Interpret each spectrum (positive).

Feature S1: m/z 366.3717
95.0855 567 <C7H11+>; 97.1012 856 <C7H13+>; 100.0757 314 <C5H10NO+>; 109.1012 487 <C8H13+>; 111.1168 542 <C8H15+>; 114.0913 533 <C6H12NO+>; 121.1011 471 <C9H13+>; 128.1068 387 <C7H14NO+>; 135.1167 587 <C10H15+>; 149.1323 500 <C11H17+>; 163.1479 318 <C12H19+>; 331.3357 623 <C24H43+>; 349.3461 464 <C24H45O+>; 366.3730 999 <C24H48NO+ precursor>
What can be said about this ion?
Likely formula C24H47NO ([M+H]+, ion C24H48NO+). Likely class: Fatty Acyls. Elutes at 48.5 min.

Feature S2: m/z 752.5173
95.0853 12; 121.1010 14; 135.1166 15; 146.9815 999 <C2H5NaO4P+>; 184.0730 79; 219.2102 11; 237.2206 45 <C16H29O+>; 439.2207 66 <C21H37NaO6P+>; 476.3131 21; 498.2955 13; 547.4713 456; 569.4526 796; 693.4446 232 <C37H67NaO8P+>; 752.5172 94 <C40H76NNaO8P+ precursor>
What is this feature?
Likely formula C40H76NO8P ([M+Na]+, ion C40H76NNaO8P+). Elutes at 49.3 min.

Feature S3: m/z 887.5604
94.9048 49; 106.8990 56; 184.0721 65; 206.9302 51; 261.0321 46; 271.2383 52; 283.0183 117; 289.2502 65; 345.2786 168 <C23H37O2+>; 553.4965 102 <C38H65O2+>; 561.1228 46; 571.5052 191 <C38H67O3+>; 589.5109 62; 627.5320 999 <C41H71O4+>
Identity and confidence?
Likely formula C47H83O13P ([M+H]+, ion C47H84O13P+). Elutes at 50.3 min.

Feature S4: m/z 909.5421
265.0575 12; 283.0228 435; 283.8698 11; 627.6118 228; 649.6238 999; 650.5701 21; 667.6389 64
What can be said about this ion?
[M+Na]+ of PI 38:4, C47H83O13P. Another ion of the same compound would help confirm this. Elutes at 50.3 min.

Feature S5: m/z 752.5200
146.9816 671 <C2H5NaO4P+>; 184.0731 49; 237.2210 10; 311.2574 14; 439.2204 38; 476.3135 13; 498.2950 12; 547.4715 306; 569.4529 999; 693.4450 561 <C37H67NaO8P+>; 752.5178 355 <C40H76NNaO8P+ precursor>
Identity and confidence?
Likely formula C40H76NO8P ([M+Na]+, ion C40H76NNaO8P+). Elutes at 50.3 min.

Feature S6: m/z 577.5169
95.0854 509 <C7H11+>; 97.1011 215 <C7H13+>; 109.1011 354 <C8H13+>; 111.1167 83 <C8H15+>; 121.1010 129 <C9H13+>; 123.1166 172 <C9H15+>; 135.1166 134 <C10H15+>; 137.1322 85 <C10H17+>; 149.1323 80 <C11H17+>; 151.1478 58 <C11H19+>; 239.2365 127 <C16H31O+>; 247.2415 67 <C18H31+>; 265.2519 190 <C18H33O+>; 577.5181 999 <C37H69O4+ precursor>
Best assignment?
Composition C37H69O4+; not identified further. Likely class: Glycerolipids. Elutes at 50.5 min.

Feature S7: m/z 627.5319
93.0698 369 <C7H9+>; 95.0854 524 <C7H11+>; 97.1011 218 <C7H13+>; 107.0855 300 <C8H11+>; 109.1010 346 <C8H13+>; 121.1010 443 <C9H13+>; 123.1165 138 <C9H15+>; 135.1166 350 <C10H15+>; 149.1323 182 <C11H17+>; 205.1947 189 <C15H25+>; 265.2521 198 <C18H33O+>; 271.2411 105 <C20H31+>; 339.2887 999 <C21H39O3+>; 627.5334 499 <C41H71O4+ precursor>
Identity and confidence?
Likely formula C41H72O5 ([M+H-H2O]+, ion C41H71O4+). Elutes at 51.2 min.

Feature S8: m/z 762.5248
95.0854 120 <C7H11+>; 97.1011 76 <C7H13+>; 109.1009 94 <C8H13+>; 111.1164 42 <C8H15+>; 121.1010 55 <C9H13+>; 123.1165 65 <C9H15+>; 135.1164 64 <C10H15+>; 184.0729 744; 185.0768 75; 237.2207 53 <C16H29O+>; 265.2522 63 <C18H33O+>; 324.2523 48 <C19H34NO3+>; 341.3043 58 <C21H41O3+>; 577.5179 999 <C37H69O4+>
What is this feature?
[M+H]+ of PS 34:1, C40H76NO10P (rule-based lipid annotation). Elutes at 52.7 min.

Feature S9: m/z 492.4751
95.0854 11; 228.2317 22; 236.2369 33; 252.2681 142 <C17H34N+>; 264.2681 999 <C18H34N+>; 282.2786 205 <C18H36NO+>; 474.4661 10
What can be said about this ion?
Head-group and chain ions give ceramide: Cer 18:1;O2/14:0, C32H63NO3, [M+H-H2O]+. Elutes at 53.5 min.

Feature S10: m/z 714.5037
91.0541 68 <C7H7+>; 93.0698 149 <C7H9+>; 95.0854 287 <C7H11+>; 97.1011 88 <C7H13+>; 107.0854 111 <C8H11+>; 109.1010 163 <C8H13+>; 119.0852 68 <C9H11+>; 121.1009 165 <C9H13+>; 123.1165 82 <C9H15+>; 133.1008 68 <C10H13+>; 135.1165 117 <C10H15+>; 184.0729 999 <C5H15NO4P+>; 313.2728 331 <C19H37O3+>; 573.4861 356 <C37H65O4+>
Best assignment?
Composition C39H73NO8P+; not identified further. Elutes at 53.7 min.

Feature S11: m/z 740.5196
93.0698 85 <C7H9+>; 95.0854 126 <C7H11+>; 97.1010 47 <C7H13+>; 107.0854 79 <C8H11+>; 109.1010 73 <C8H13+>; 121.1010 127 <C9H13+>; 135.1166 101 <C10H15+>; 177.1635 77 <C13H21+>; 184.0730 449 <C5H15NO4P+>; 237.2208 51 <C16H29O+>; 265.2519 62 <C18H33O+>; 311.2574 367 <C19H35O3+>; 339.2887 417 <C21H39O3+>; 599.5023 999 <C39H67O4+>
What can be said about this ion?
Composition C41H75NO8P+; not identified further. Elutes at 54.0 min.

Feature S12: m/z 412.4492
156.1744 117 <C10H22N+>; 160.1692 11 <C9H22NO+>; 184.2057 28 <C12H26N+>; 212.2370 132 <C14H30N+>; 216.2320 12 <C13H30NO+>; 240.2683 129 <C16H34N+>; 244.2629 14 <C15H34NO+>; 268.2995 25 <C18H38N+>; 282.3146 5 <C19H40N+>; 296.3307 113 <C20H42N+>; 300.3262 13 <C19H42NO+>; 356.3887 11 <C23H50NO+>; 394.4401 74 <C27H56N+>; 412.4504 999 <C27H58NO+ precursor>
What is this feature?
Likely formula C27H57NO ([M+H]+, ion C27H58NO+). Elutes at 54.1 min.

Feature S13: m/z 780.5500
146.9816 561 <C2H5NaO4P+>; 184.0730 556; 439.2200 11; 465.2362 14; 467.2526 16; 575.5023 263; 597.4847 999; 721.4764 553 <C39H71NaO8P+>; 780.5479 332 <C42H80NNaO8P+ precursor>
Which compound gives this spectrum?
Likely formula C42H80NO8P ([M+Na]+, ion C42H80NNaO8P+). Likely class: Glycerophospholipids. Elutes at 54.7 min.

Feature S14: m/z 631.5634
93.0698 78 <C7H9+>; 95.0854 622 <C7H11+>; 97.1010 192 <C7H13+>; 107.0853 83 <C8H11+>; 109.1010 406 <C8H13+>; 111.1166 87 <C8H15+>; 121.1009 138 <C9H13+>; 123.1165 197 <C9H15+>; 135.1165 94 <C10H15+>; 137.1321 89 <C10H17+>; 175.1478 51 <C13H19+>; 267.2672 82 <C18H35O+>; 291.2675 134 <C20H35O+>; 631.5643 999 <C41H75O4+ precursor>
Best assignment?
Best ion formula, uncertain: C41H75O4+. Elutes at 54.8 min.

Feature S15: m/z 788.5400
124.9998 17; 184.0729 999 <C5H15NO4P+>; 185.0767 196; 186.0775 189; 187.0812 29; 603.5333 80 <C39H71O4+>; 647.4964 16
Identity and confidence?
[M+H]+ of PS 36:2, C42H78NO10P. Elutes at 54.8 min.

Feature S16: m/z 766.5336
91.0541 50 <C7H7+>; 93.0698 52 <C7H9+>; 95.0854 106 <C7H11+>; 109.1010 62 <C8H13+>; 119.0853 68 <C9H11+>; 121.1010 68 <C9H13+>; 133.1009 49 <C10H13+>; 135.1166 51 <C10H15+>; 184.0729 999 <C5H15NO4P+>; 203.1790 71 <C15H23+>; 265.2520 68 <C18H33O+>; 337.2732 66 <C21H37O3+>; 339.2886 415 <C21H39O3+>; 625.5179 694 <C41H69O4+>
Best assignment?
Composition C43H77NO8P+; not identified further. Elutes at 55.0 min.

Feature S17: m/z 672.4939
93.0698 43 <C7H9+>; 95.0854 168 <C7H11+>; 97.1010 40; 109.1011 94 <C8H13+>; 119.0853 70 <C9H11+>; 121.1010 36; 123.1165 44 <C9H15+>; 133.1009 77 <C10H13+>; 135.1166 37; 147.1166 40 <C11H15+>; 217.1946 56 <C16H25+>; 266.2838 242 <C18H36N+>; 309.2416 999 <C19H33O3+>; 364.2602 171 <C18H39NO4P+>
What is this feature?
Likely formula C37H70NO7P ([M+H]+, ion C37H71NO7P+). Elutes at 55.0 min.

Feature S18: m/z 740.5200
93.0697 127 <C7H9+>; 95.0854 183 <C7H11+>; 107.0855 82 <C8H11+>; 109.1010 114 <C8H13+>; 121.1010 78 <C9H13+>; 146.9814 95; 177.1632 70 <C13H21+>; 184.0728 567 <C5H15NO4P+>; 239.2362 87 <C16H31O+>; 313.2728 125 <C19H37O3+>; 330.2781 67 <C22H36NO+>; 535.5067 58 <C35H67O3+>; 599.5019 999 <C39H67O4+>; 681.4810 83 <C39H70O7P+>
Annotation?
Composition C41H75NO8P+; not identified further. Elutes at 55.2 min.

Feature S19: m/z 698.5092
93.0698 44 <C7H9+>; 95.0854 79 <C7H11+>; 107.0854 41 <C8H11+>; 109.1010 51 <C8H13+>; 121.1010 48 <C9H13+>; 177.1635 44 <C13H21+>; 243.2103 43 <C18H27+>; 292.2993 70 <C20H38N+>; 309.2415 999 <C19H33O3+>; 311.2570 47 <C19H35O3+>; 335.2571 253 <C21H35O3+>; 363.2888 46 <C23H39O3+>; 364.2600 76 <C18H39NO4P+>; 390.2757 177 <C20H41NO4P+>
What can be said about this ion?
Composition C39H73NO7P+; not identified further. Elutes at 55.3 min.

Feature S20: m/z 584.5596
95.0854 87 <C7H11+>; 109.1010 72 <C8H13+>; 252.2679 90 <C17H34N+>; 264.2679 680 <C18H34N+>; 265.2518 218 <C18H33O+>; 270.2785 47 <C17H36NO+>; 282.2785 999 <C18H36NO+>; 284.2942 276 <C18H38NO+>; 296.3307 53 <C20H42N+>; 300.2891 931 <C18H38NO2+>; 318.2995 312 <C18H40NO3+>; 412.4135 215 <C26H54NO2+>; 548.5388 241 <C36H70NO2+>; 566.5486 683 <C36H72NO3+>
Annotation?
Likely formula C36H73NO4 ([M+H]+, ion C36H74NO4+). Elutes at 55.5 min.

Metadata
Species: Homo sapiens
MS platform: LTQ Orbitrap Velos
Method: lipidomics, positive mode, LTQ Orbitrap Velos, HSS T3 column
Material: primary human airway epithelial cells
Time: 48 h
Treatment: mock infection
Extract: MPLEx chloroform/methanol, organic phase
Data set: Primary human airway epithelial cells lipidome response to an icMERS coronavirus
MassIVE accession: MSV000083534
